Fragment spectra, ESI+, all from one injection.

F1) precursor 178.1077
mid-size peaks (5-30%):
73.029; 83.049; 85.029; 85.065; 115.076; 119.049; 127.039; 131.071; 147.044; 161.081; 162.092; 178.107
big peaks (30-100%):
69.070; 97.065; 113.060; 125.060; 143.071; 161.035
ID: Ion C7H16NO4+, likely [M+NH4]+ of C7H12O4; structure open. Elutes at 26 s.
Peaks: 69.070 C5H9+; 73.029 C3H5O2+; 83.049 C5H7O+; 85.029 C4H5O2+; 85.065 C5H9O+; 97.065 C6H9O+; 113.060 C6H9O2+; 115.076 C6H11O2+; 125.060 C7H9O2+; 131.071 C6H11O3+; 143.071 C7H11O3+; 161.081 C7H13O4+; 178.107 C7H16NO4+ (precursor)

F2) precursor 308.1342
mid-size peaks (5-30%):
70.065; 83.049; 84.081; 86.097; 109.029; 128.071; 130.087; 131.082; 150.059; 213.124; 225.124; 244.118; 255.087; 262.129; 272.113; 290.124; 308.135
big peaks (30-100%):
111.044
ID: Ion formula C12H22NO8+; adduct and structure open. Elutes at 26 s.
Peaks: 83.049 C5H7O+; 109.029 C6H5O2+; 111.044 C6H7O2+; 244.118 C11H18NO5+; 255.087 C12H15O6+; 262.129 C11H20NO6+; 272.113 C12H18NO6+; 290.124 C12H20NO7+; 308.135 C12H22NO8+ (precursor)

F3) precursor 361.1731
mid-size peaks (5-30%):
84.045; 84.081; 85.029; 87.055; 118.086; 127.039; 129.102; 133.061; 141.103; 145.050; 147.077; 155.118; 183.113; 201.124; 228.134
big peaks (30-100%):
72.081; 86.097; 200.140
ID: Ion C14H25N4O7+, likely [M+H]+ of C14H24N4O7; structure open. Elutes at 27 s.
Peaks: 72.081 C4H10N+; 84.045 C4H6NO+; 84.081 C5H10N+; 85.029 C4H5O2+; 86.097 C5H12N+; 87.055 C3H7N2O+; 118.086 C5H12NO2+; 127.039 C6H7O3+; 129.102 C6H13N2O+; 133.061 C4H9N2O3+; 141.103 C7H13N2O+; 145.050 C6H9O4+; 147.077 C5H11N2O3+; 155.118 C8H15N2O+; 183.113 C9H15N2O2+; 200.140 C9H18N3O2+; 201.124 C9H17N2O3+; 228.134 C10H18N3O3+

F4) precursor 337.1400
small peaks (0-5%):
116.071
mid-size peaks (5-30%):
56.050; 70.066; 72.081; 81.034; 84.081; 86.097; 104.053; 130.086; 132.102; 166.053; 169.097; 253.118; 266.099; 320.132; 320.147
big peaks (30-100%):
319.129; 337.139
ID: Ion C16H21N2O6+, likely [M+H]+ of C16H20N2O6; structure open. Elutes at 27 s.
Peaks: 56.050 C3H6N+; 70.066 C4H8N+; 72.081 C4H10N+; 81.034 C5H5O+; 84.081 C5H10N+; 86.097 C5H12N+; 116.071 C5H10NO2+; 130.086 C6H12NO2+; 132.102 C6H14NO2+; 166.053 C11H6N2+•; 169.097 C8H13N2O2+; 253.118 C12H17N2O4+; 319.129 C16H19N2O5+; 337.139 C16H21N2O6+ (precursor)

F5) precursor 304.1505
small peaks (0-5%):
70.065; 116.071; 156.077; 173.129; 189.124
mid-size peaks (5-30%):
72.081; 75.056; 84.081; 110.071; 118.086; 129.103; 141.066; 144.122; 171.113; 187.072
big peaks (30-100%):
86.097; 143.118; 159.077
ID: Ion C12H22N3O6+, likely [M+H]+ of C12H21N3O6; structure open. Elutes at 27 s.
Peaks: 70.065 C4H8N+; 72.081 C4H10N+; 75.056 C2H7N2O+; 84.081 C5H10N+; 86.097 C5H12N+; 110.071 C5H8N3+; 116.071 C5H10NO2+; 118.086 C5H12NO2+; 129.103 C6H13N2O+; 141.066 C6H9N2O2+; 143.118 C7H15N2O+; 156.077 C6H10N3O2+; 159.077 C6H11N2O3+; 171.113 C8H15N2O2+; 173.129 C8H17N2O2+; 187.072 C7H11N2O4+; 189.124 C8H17N2O3+
Ranked candidates for C12H21N3O6 [M+H]+: 0.09 Gly-Ile-Asp, CCC(C)C(NC(=O)CN)C(=O)NC(CC(=O)O)C(=O)O; 0.04 Gly-Leu-Asp, CC(C)CC(NC(=O)CN)C(=O)NC(CC(=O)O)C(=O)O; 0.87 something else

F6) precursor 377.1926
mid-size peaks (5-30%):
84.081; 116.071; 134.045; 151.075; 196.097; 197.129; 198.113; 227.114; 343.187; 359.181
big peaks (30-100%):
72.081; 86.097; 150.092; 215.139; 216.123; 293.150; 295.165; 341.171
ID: Ion C16H29N2O8+, likely [M+H]+ of C16H28N2O8; structure open. Class: Carboxylic acids and derivatives. Elutes at 30 s.
Peaks: 72.081 C4H10N+; 84.081 C5H10N+; 86.097 C5H12N+; 116.071 C5H10NO2+; 134.045 C4H8NO4+; 150.092 C9H12NO+; 151.075 C9H11O2+; 196.097 C10H14NO3+; 197.129 C10H17N2O2+; 198.113 C10H16NO3+; 215.139 C10H19N2O3+; 216.123 C10H18NO4+; 293.150 C15H21N2O4+; 295.165 C15H23N2O4+; 341.171 C16H25N2O6+; 359.181 C16H27N2O7+

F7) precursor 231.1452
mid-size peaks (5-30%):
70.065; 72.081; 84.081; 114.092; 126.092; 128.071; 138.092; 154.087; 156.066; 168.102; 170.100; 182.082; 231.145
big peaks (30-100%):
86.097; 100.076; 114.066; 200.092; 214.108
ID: Ion C9H19N4O3+, likely [M+H]+ of C9H18N4O3; structure open. Elutes at 31 s.
Peaks: 70.065 C4H8N+; 72.081 C4H10N+; 84.081 C5H10N+; 86.097 C5H12N+; 100.076 C5H10NO+; 114.066 C4H8N3O+; 114.092 C6H12NO+; 126.092 C7H12NO+; 128.071 C6H10NO2+; 138.092 C8H12NO+; 154.087 C8H12NO2+; 156.066 C7H10NO3+; 231.145 C9H19N4O3+ (precursor)
Ranked candidates for C9H18N4O3 [M+H]+: 0.19 CC(C)C(NC(=O)CN(C)C(=N)N)C(=O)O; 0.05 CC(NC(=N)N)C(=O)NC(C(=O)O)C(C)C (in silico); 0.76 something else

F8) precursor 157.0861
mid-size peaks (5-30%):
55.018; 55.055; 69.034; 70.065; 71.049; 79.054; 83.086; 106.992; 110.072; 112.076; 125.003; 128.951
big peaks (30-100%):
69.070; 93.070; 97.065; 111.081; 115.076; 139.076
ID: Level 4: C8H13O3+. Elutes at 32 s.
Peaks: 55.018 C3H3O+; 55.055 C4H7+; 69.034 C4H5O+; 69.070 C5H9+; 71.049 C4H7O+; 79.054 C6H7+; 83.086 C6H11+; 93.070 C7H9+; 97.065 C6H9O+; 111.081 C7H11O+; 115.076 C6H11O2+; 139.076 C8H11O2+

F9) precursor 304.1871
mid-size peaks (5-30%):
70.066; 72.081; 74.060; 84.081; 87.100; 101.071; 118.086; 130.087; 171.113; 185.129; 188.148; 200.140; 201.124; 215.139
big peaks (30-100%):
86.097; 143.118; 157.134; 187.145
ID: Ion C13H26N3O5+, likely [M+H]+ of C13H25N3O5; structure open. Class: Polypeptides. Elutes at 32 s.
Peaks: 70.066 C4H8N+; 72.081 C4H10N+; 74.060 C3H8NO+; 84.081 C5H10N+; 86.097 C5H12N+; 101.071 C4H9N2O+; 118.086 C5H12NO2+; 130.087 C6H12NO2+; 143.118 C7H15N2O+; 157.134 C8H17N2O+; 171.113 C8H15N2O2+; 185.129 C9H17N2O2+; 187.145 C9H19N2O2+; 200.140 C9H18N3O2+; 201.124 C9H17N2O3+; 215.139 C10H19N2O3+
Ranked candidates for C13H25N3O5 [M+H]+: 0.24 Ile-Ala-Thr, CCC(C)C(N)C(=O)NC(C)C(=O)NC(C(=O)O)C(C)O; 0.06 Leu-Ala-Thr, CC(C)CC(N)C(=O)NC(C)C(=O)NC(C(=O)O)C(C)O; 0.70 something else

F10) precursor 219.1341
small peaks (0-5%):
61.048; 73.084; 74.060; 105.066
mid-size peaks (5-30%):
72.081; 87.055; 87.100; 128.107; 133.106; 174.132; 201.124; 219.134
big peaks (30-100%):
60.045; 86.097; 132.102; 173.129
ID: Level 2: Serylleucine | C9H18N2O4 | [M+H]+ | CC(C)CC(NC(=O)C(N)CO)C(=O)O A positional isomer or stereoisomer could give the same spectrum. Elutes at 32 s.
Peaks: 60.045 C2H6NO+; 72.081 C4H10N+; 74.060 C3H8NO+; 86.097 C5H12N+; 87.055 C3H7N2O+; 105.066 C3H9N2O2+; 128.107 C7H14NO+; 132.102 C6H14NO2+; 173.129 C8H17N2O2+; 201.124 C9H17N2O3+; 219.134 C9H19N2O4+ (precursor)

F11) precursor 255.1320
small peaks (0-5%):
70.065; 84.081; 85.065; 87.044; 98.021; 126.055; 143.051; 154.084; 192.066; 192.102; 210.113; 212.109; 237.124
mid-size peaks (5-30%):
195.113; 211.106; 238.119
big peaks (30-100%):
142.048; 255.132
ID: Ion C10H20N2NaO4+, likely [M+Na]+ of C10H20N2O4; structure open. Class: Carboxylic acids and derivatives. Elutes at 34 s.
Peaks: 70.065 C4H8N+; 87.044 C4H7O2+; 98.021 C2H5NNaO2+; 126.055 C6H8NO2+; 142.048 C4H9NNaO3+; 195.113 C10H15N2O2+; 211.106 C8H16N2NaO3+; 255.132 C10H20N2NaO4+ (precursor)

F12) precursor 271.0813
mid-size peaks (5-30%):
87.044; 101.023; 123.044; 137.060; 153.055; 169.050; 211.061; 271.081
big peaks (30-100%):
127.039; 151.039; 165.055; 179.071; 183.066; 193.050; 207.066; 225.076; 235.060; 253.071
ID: Ion formula C12H15O7+; adduct and structure open. Elutes at 38 s.
Peaks: 87.044 C4H7O2+; 101.023 C4H5O3+; 123.044 C7H7O2+; 127.039 C6H7O3+; 137.060 C8H9O2+; 151.039 C8H7O3+; 153.055 C8H9O3+; 165.055 C9H9O3+; 169.050 C8H9O4+; 179.071 C10H11O3+; 183.066 C9H11O4+; 193.050 C10H9O4+; 207.066 C11H11O4+; 211.061 C10H11O5+; 225.076 C11H13O5+; 235.060 C12H11O5+; 253.071 C12H13O6+; 271.081 C12H15O7+ (precursor)

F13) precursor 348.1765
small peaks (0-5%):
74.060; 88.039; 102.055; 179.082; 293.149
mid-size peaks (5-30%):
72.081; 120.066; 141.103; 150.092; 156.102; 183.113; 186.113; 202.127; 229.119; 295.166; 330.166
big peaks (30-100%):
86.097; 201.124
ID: Ion C14H26N3O7+, likely [M+H]+ of C14H25N3O7; structure open. Elutes at 38 s.
Peaks: 72.081 C4H10N+; 86.097 C5H12N+; 102.055 C4H8NO2+; 120.066 C4H10NO3+; 141.103 C7H13N2O+; 150.092 C9H12NO+; 156.102 C8H14NO2+; 183.113 C9H15N2O2+; 186.113 C9H16NO3+; 201.124 C9H17N2O3+; 229.119 C10H17N2O4+; 330.166 C14H24N3O6+

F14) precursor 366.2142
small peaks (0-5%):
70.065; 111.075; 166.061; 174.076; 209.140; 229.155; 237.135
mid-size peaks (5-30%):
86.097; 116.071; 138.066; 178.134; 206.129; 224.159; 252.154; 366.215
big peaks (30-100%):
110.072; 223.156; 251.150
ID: Ion C17H28N5O4+, likely [M+H]+ of C17H27N5O4; structure open. Elutes at 39 s.
Peaks: 86.097 C5H12N+; 110.072 C5H8N3+; 116.071 C5H10NO2+; 138.066 C6H8N3O+; 178.134 C10H16N3+; 206.129 C11H16N3O+; 223.156 C11H19N4O+; 229.155 C11H21N2O3+; 237.135 C11H17N4O2+; 251.150 C12H19N4O2+; 366.215 C17H28N5O4+ (precursor)
Ranked candidates for C17H27N5O4 [M+H]+: 0.44 CC(C)CC(NC(=O)C(N)Cc1cnc[nH]1)C(=O)N1CCCC1C(=O)O; 0.16 CCC(C)C(NC(=O)C(N)Cc1cnc[nH]1)C(=O)N1CCCC1C(=O)O; 0.40 something else

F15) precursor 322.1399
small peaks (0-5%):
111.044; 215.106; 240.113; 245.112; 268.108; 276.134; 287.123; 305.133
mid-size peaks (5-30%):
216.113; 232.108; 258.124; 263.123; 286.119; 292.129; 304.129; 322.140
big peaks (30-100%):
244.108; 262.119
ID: Ion C15H20N3O5+, likely [M+H]+ of C15H19N3O5; structure open. Elutes at 40 s.
Peaks: 216.113 C12H14N3O+; 232.108 C12H14N3O2+; 244.108 C13H14N3O2+; 258.124 C14H16N3O2+; 262.119 C13H16N3O3+; 268.108 C15H14N3O2+; 286.119 C15H16N3O3+; 292.129 C14H18N3O4+; 304.129 C15H18N3O4+; 322.140 C15H20N3O5+ (precursor)

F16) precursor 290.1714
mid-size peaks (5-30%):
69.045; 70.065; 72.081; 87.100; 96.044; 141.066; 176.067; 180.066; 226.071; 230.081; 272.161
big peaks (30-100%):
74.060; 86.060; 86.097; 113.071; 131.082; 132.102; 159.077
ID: Ion C12H24N3O5+, likely [M+H]+ of C12H23N3O5; structure open. Class: Carboxylic acids and derivatives. Elutes at 42 s.
Peaks: 69.045 C3H5N2+; 70.065 C4H8N+; 72.081 C4H10N+; 74.060 C3H8NO+; 86.060 C4H8NO+; 86.097 C5H12N+; 96.044 C5H6NO+; 113.071 C5H9N2O+; 131.082 C5H11N2O2+; 132.102 C6H14NO2+; 141.066 C6H9N2O2+; 159.077 C6H11N2O3+; 176.067 C5H10N3O4+; 180.066 C9H10NO3+; 272.161 C12H22N3O4+
Ranked candidates for C12H23N3O5 [M+H]+: 0.12 Gly-Thr-Leu, CC(C)CC(NC(=O)C(NC(=O)CN)C(C)O)C(=O)O; 0.03 Ser-Ala-Leu, CC(C)CC(NC(=O)C(C)NC(=O)C(N)CO)C(=O)O; 0.85 something else

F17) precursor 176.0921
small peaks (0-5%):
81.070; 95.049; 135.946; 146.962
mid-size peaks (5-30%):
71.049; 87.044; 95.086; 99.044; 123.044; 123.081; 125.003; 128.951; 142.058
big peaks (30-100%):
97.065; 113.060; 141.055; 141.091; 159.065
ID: Ion formula C7H14NO4+; adduct and structure open. Elutes at 48 s.
Peaks: 71.049 C4H7O+; 81.070 C6H9+; 87.044 C4H7O2+; 95.049 C6H7O+; 97.065 C6H9O+; 99.044 C5H7O2+; 113.060 C6H9O2+; 123.044 C7H7O2+; 141.055 C7H9O3+; 159.065 C7H11O4+

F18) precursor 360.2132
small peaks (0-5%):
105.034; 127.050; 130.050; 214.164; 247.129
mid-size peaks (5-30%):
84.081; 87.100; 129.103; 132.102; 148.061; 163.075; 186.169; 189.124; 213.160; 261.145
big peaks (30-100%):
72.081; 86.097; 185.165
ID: Ion C16H30N3O6+, likely [M+H]+ of C16H29N3O6; structure open. Class: Polypeptides. Elutes at 49 s.
Peaks: 72.081 C4H10N+; 84.081 C5H10N+; 86.097 C5H12N+; 105.034 C7H5O+; 129.103 C6H13N2O+; 130.050 C5H8NO3+; 132.102 C6H14NO2+; 148.061 C5H10NO4+; 163.075 C10H11O2+; 185.165 C10H21N2O+; 189.124 C8H17N2O3+; 213.160 C11H21N2O2+; 247.129 C10H19N2O5+; 261.145 C11H21N2O5+
Ranked candidates for C16H29N3O6 [M+H]+: 0.48 Ile-Val-Glu, CCC(C)C(N)C(=O)NC(C(=O)NC(CCC(=O)O)C(=O)O)C(C)C; 0.06 Leu-Val-Glu, CC(C)CC(N)C(=O)NC(C(=O)NC(CCC(=O)O)C(=O)O)C(C)C; 0.04 Val-Ile-Glu, CCC(C)C(NC(=O)C(N)C(C)C)C(=O)NC(CCC(=O)O)C(=O)O; 0.42 something else

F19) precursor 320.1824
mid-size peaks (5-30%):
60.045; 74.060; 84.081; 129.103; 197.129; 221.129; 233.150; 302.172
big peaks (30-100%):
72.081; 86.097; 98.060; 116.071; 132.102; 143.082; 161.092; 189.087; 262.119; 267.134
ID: Ion C13H26N3O6+, likely [M+H]+ of C13H25N3O6; structure open. Elutes at 50 s.
Peaks: 60.045 C2H6NO+; 72.081 C4H10N+; 74.060 C3H8NO+; 84.081 C5H10N+; 86.097 C5H12N+; 98.060 C5H8NO+; 116.071 C5H10NO2+; 129.103 C6H13N2O+; 132.102 C6H14NO2+; 143.082 C6H11N2O2+; 161.092 C6H13N2O3+; 189.087 C7H13N2O4+; 197.129 C10H17N2O2+; 221.129 C12H17N2O2+; 233.150 C10H21N2O4+; 267.134 C13H19N2O4+; 302.172 C13H24N3O5+
Ranked candidates for C13H25N3O6 [M+H]+: 0.11 Ser-Thr-Ile, CCC(C)C(NC(=O)C(NC(=O)C(N)CO)C(C)O)C(=O)O; 0.09 Ser-Thr-Leu, CC(C)CC(NC(=O)C(NC(=O)C(N)CO)C(C)O)C(=O)O; 0.80 something else

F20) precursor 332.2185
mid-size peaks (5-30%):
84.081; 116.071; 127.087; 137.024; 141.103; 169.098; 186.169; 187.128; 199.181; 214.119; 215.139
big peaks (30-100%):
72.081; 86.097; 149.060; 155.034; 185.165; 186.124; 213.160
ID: Ion C15H30N3O5+, likely [M+H]+ of C15H29N3O5; structure open. Elutes at 51 s.
Peaks: 72.081 C4H10N+; 84.081 C5H10N+; 86.097 C5H12N+; 116.071 C5H10NO2+; 127.087 C6H11N2O+; 137.024 C7H5O3+; 141.103 C7H13N2O+; 149.060 C9H9O2+; 155.034 C7H7O4+; 169.098 C8H13N2O2+; 185.165 C10H21N2O+; 186.124 C8H16N3O2+; 199.181 C11H23N2O+; 213.160 C11H21N2O2+; 214.119 C9H16N3O3+; 215.139 C10H19N2O3+
Ranked candidates for C15H29N3O5 [M+H]+: 0.05 Val-Ile-Thr, CCC(C)C(NC(=O)C(N)C(C)C)C(=O)NC(C(=O)O)C(C)O; 0.05 Val-Leu-Thr, CC(C)CC(NC(=O)C(N)C(C)C)C(=O)NC(C(=O)O)C(C)O; 0.90 something else

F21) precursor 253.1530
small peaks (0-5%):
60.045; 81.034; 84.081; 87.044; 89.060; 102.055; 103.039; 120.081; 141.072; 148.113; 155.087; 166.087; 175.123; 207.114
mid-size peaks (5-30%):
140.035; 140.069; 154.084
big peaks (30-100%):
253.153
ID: Ion C11H22N2NaO3+, likely [M+Na]+ of C11H22N2O3; structure open. Elutes at 54 s.
Peaks: 60.045 C2H6NO+; 81.034 C5H5O+; 84.081 C5H10N+; 87.044 C4H7O2+; 102.055 C4H8NO2+; 103.039 C4H7O3+; 120.081 C8H10N+; 140.069 C5H11NNaO2+; 148.113 C10H14N+; 154.084 C6H13NNaO2+; 166.087 C9H12NO2+; 175.123 C11H15N2+; 253.153 C11H22N2NaO3+ (precursor)

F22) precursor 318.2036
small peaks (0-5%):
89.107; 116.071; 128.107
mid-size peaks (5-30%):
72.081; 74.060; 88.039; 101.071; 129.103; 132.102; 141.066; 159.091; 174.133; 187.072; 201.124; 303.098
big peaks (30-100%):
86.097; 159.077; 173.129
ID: Ion C14H28N3O5+, likely [M+H]+ of C14H27N3O5; structure open. Elutes at 54 s.
Peaks: 72.081 C4H10N+; 74.060 C3H8NO+; 86.097 C5H12N+; 88.039 C3H6NO2+; 89.107 C4H13N2+; 101.071 C4H9N2O+; 116.071 C5H10NO2+; 128.107 C7H14NO+; 129.103 C6H13N2O+; 132.102 C6H14NO2+; 141.066 C6H9N2O2+; 159.077 C6H11N2O3+; 159.091 C10H11N2+; 173.129 C8H17N2O2+; 187.072 C7H11N2O4+; 201.124 C9H17N2O3+
Ranked candidates for C14H27N3O5 [M+H]+: 0.16 Thr-Val-Val, CC(C)C(NC(=O)C(NC(=O)C(N)C(C)O)C(C)C)C(=O)O; 0.03 Ser-Leu-Val, CC(C)CC(NC(=O)C(N)CO)C(=O)NC(C(=O)O)C(C)C; 0.81 something else

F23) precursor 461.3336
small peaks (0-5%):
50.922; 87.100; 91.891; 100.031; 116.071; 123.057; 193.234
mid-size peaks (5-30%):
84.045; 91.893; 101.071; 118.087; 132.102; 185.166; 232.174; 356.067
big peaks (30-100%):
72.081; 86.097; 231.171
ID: Ion formula C22H45N4O6+; adduct and structure open. Elutes at 56 s.
Peaks: 72.081 C4H10N+; 84.045 C4H6NO+; 86.097 C5H12N+; 101.071 C4H9N2O+; 116.071 C5H10NO2+; 118.087 C5H12NO2+; 132.102 C6H14NO2+; 185.166 C10H21N2O+; 231.171 C11H23N2O3+

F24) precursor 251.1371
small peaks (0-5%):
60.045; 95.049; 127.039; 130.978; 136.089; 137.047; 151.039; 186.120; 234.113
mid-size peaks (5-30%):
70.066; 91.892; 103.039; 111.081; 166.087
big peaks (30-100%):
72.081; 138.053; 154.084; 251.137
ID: Ion C11H20N2NaO3+, likely [M+Na]+ of C11H20N2O3; structure open. This ion alone may not settle the call. Elutes at 61 s.
Peaks: 60.045 C2H6NO+; 70.066 C4H8N+; 72.081 C4H10N+; 95.049 C6H7O+; 103.039 C4H7O3+; 111.081 C7H11O+; 127.039 C6H7O3+; 138.053 C5H9NNaO2+; 154.084 C6H13NNaO2+; 166.087 C9H12NO2+; 251.137 C11H20N2NaO3+ (precursor)

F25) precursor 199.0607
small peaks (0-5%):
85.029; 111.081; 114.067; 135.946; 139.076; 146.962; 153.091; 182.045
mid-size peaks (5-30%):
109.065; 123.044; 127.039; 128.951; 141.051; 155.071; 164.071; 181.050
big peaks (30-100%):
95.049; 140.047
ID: Ion formula C9H11O5+; adduct and structure open. Class: Benzene and substituted derivatives. Elutes at 61 s.
Peaks: 85.029 C4H5O2+; 95.049 C6H7O+; 109.065 C7H9O+; 111.081 C7H11O+; 123.044 C7H7O2+; 127.039 C6H7O3+; 140.047 C7H8O3+•; 155.071 C8H11O3+; 181.050 C9H9O4+

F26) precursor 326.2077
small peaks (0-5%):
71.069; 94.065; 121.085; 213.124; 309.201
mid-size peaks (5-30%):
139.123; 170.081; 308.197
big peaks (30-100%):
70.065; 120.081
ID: Ion C16H28N3O4+, likely [M+H]+ of C16H27N3O4; structure open. Elutes at 62 s.
Peaks: 70.065 C4H8N+; 120.081 C8H10N+; 139.123 C8H15N2+; 170.081 C8H12NO3+; 308.197 C16H26N3O3+
Ranked candidates for C16H27N3O4 [M+H]+: 0.18 Ile-Pro-Pro, CCC(C)C(N)C(=O)N1CCCC1C(=O)N1CCCC1C(=O)O; 0.11 Leu-Pro-Pro, CC(C)CC(N)C(=O)N1CCCC1C(=O)N1CCCC1C(=O)O; 0.03 Pro-Ile-Pro, CCC(C)C(NC(=O)C1CCCN1)C(=O)N1CCCC1C(=O)O; 0.68 something else

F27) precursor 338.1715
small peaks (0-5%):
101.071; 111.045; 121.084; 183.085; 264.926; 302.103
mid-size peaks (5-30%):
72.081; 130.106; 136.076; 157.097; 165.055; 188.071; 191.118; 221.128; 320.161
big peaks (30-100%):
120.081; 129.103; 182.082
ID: Ion C16H24N3O5+, likely [M+H]+ of C16H23N3O5; structure open. Elutes at 71 s.
Peaks: 72.081 C4H10N+; 120.081 C8H10N+; 129.103 C6H13N2O+; 136.076 C8H10NO+; 157.097 C7H13N2O2+; 165.055 C9H9O3+; 182.082 C9H12NO3+; 188.071 C11H10NO2+; 191.118 C11H15N2O+; 221.128 C12H17N2O2+; 320.161 C16H22N3O4+
Ranked candidates for C16H23N3O5 [M+H]+: 0.19 Gly-Val-Tyr, CC(C)C(NC(=O)CN)C(=O)NC(Cc1ccc(O)cc1)C(=O)O; 0.04 Val-Gly-Tyr, CC(C)C(N)C(=O)NCC(=O)NC(Cc1ccc(O)cc1)C(=O)O; 0.77 something else

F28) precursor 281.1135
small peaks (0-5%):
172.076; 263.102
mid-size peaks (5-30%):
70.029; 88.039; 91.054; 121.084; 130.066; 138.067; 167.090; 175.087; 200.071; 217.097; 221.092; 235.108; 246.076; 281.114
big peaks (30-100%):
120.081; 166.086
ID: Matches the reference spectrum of Asp-Phe. Formula C13H16N2O5, ion [M+H]+, structure NC(CC(=O)O)C(O)=NC(Cc1ccccc1)C(=O)O. Elutes at 72 s.
Peaks: 70.029 C3H4NO+; 88.039 C3H6NO2+; 91.054 C7H7+ benzyl/tropylium; 120.081 C8H10N+ phenylalanine immonium; 130.066 C9H8N+; 166.086 C9H12NO2+; 172.076 C11H10NO+; 175.087 C10H11N2O+; 200.071 C12H10NO2+; 217.097 C12H13N2O2+; 221.092 C11H13N2O3+ from *C(N)C(O)=NC(Cc1ccccc1)C(=O)O; 235.108 C12H15N2O3+; 246.076 C13H12NO4+; 263.102 C13H15N2O4+; 281.114 C13H17N2O5+ (precursor)

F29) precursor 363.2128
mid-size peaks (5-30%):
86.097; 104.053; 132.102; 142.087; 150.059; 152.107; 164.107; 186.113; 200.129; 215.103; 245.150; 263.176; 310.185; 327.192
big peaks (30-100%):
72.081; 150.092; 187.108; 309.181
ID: Ion C16H31N2O7+, likely [M+H]+ of C16H30N2O7; structure open. Elutes at 72 s.
Peaks: 72.081 C4H10N+; 86.097 C5H12N+; 132.102 C6H14NO2+; 142.087 C7H12NO2+; 150.092 C9H12NO+; 152.107 C9H14NO+; 164.107 C10H14NO+; 186.113 C9H16NO3+; 187.108 C8H15N2O3+; 200.129 C10H18NO3+; 215.103 C9H15N2O4+; 245.150 C11H21N2O4+; 263.176 C15H23N2O2+; 309.181 C16H25N2O4+; 327.192 C16H27N2O5+

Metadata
Sample origin: Homo sapiens
Acquired on: Q Exactive
Study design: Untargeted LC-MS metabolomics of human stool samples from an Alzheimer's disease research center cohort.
This injection: material: stool
Study: U19 Stanford ADRC Samples
